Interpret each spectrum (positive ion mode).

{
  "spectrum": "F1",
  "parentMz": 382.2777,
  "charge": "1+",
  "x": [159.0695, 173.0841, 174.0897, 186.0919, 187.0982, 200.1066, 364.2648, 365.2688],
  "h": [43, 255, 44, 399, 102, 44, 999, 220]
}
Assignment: C25H36NO2+; most likely C25H35NO2 as [M+H]+. No structure assigned. Likely class: Quinolines and derivatives. tR 3.5 min.
Peak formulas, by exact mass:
  186.0919 C12H12NO+
  200.1066 C13H14NO+
  364.2648 C25H34NO+ loss of H2O

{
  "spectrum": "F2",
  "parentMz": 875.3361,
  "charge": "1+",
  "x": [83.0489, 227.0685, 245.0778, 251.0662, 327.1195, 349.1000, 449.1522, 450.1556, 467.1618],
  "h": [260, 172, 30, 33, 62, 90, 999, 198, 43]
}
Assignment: Composition C48H52NaO14+; not identified further. Likely class: Coumarins and derivatives. tR 4.0 min.
Peak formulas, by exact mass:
  83.0489 C5H7O+
Ranked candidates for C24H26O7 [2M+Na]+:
  CC=C(C)C(=O)OC1c2c(ccc3ccc(=O)oc23)OC(C)(C)C1OC(=O)C(C)=CC, p=0.26
  CC(C)=CC(=O)OC1c2c(ccc3ccc(=O)oc23)OC(C)(C)C1OC(=O)C=C(C)C, p=0.26
  HY-N12304, CC=C(C)C(=O)OC1c2cc3ccc(=O)oc3cc2OC(C)(C)C1OC(=O)C(C)=CC, p=0.08
  Decursidin, CC(C)=CC(=O)OC1c2cc3ccc(=O)oc3cc2OC(C)(C)C1OC(=O)C=C(C)C, p=0.07
  CCC=CC(=O)OC1c2c(ccc3ccc(=O)oc23)OC(C)(C)C1OC(=O)C=C(C)C, p=0.04
  something else, p=0.29

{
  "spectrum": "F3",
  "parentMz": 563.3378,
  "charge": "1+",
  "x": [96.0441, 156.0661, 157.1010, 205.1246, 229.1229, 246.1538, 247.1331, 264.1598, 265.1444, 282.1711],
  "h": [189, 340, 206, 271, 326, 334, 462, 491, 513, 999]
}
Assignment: Composition C30H47N2O8+; not identified further. tR 2.5 min.
Peak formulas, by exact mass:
  96.0441 C5H6NO+
  156.0661 C7H10NO3+
  157.1010 C12H13+
  205.1246 C13H17O2+
  229.1229 C15H17O2+
  247.1331 C15H19O3+
  264.1598 C15H22NO3+
  265.1444 C15H21O4+
  282.1711 C15H24NO4+

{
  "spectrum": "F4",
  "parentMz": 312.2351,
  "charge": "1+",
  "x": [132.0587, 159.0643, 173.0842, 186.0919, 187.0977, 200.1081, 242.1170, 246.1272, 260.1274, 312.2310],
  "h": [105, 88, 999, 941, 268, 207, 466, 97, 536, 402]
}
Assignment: C21H30NO+; most likely C21H29NO as [M+H]+. No structure assigned. Likely class: Quinolines and derivatives. tR 3.9 min.
Peak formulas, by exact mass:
  186.0919 C12H12NO+
  200.1081 C13H14NO+
  312.2310 C21H30NO+ precursor
Ranked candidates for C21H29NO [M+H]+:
  1-methyl-2-[(Z)-undec-5-enyl]quinolin-4-one, CCCCCC=CCCCCc1cc(=O)c2ccccc2n1C, p=0.29
  1-Methyl-2-(undec-6-enyl)quinolin-4(1H)-one, CCCCC=CCCCCCc1cc(=O)c2ccccc2n1C, p=0.10
  something else, p=0.61

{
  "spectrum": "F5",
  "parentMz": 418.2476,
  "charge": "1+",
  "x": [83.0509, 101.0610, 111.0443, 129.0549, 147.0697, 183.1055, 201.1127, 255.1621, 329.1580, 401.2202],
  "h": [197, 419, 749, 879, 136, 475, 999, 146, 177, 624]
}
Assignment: Composition C20H36NO8+; not identified further. tR 3.4 min.
Peak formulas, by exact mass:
  83.0509 C5H7O+
  101.0610 C5H9O2+
  111.0443 C6H7O2+
  129.0549 C6H9O3+
  201.1127 C10H17O4+
  329.1580 C16H25O7+ loss of C4H11NO
  401.2202 C20H33O8+ loss of NH3

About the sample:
Mass spectrometer: Maxis II HD Bruker q-TOF
Run type: standard
Material: 4-[2-(3,5-dimethyl-2-oxocyclohexyl)-2-hydroxyethyl]piperidine-2,6-dione
Title: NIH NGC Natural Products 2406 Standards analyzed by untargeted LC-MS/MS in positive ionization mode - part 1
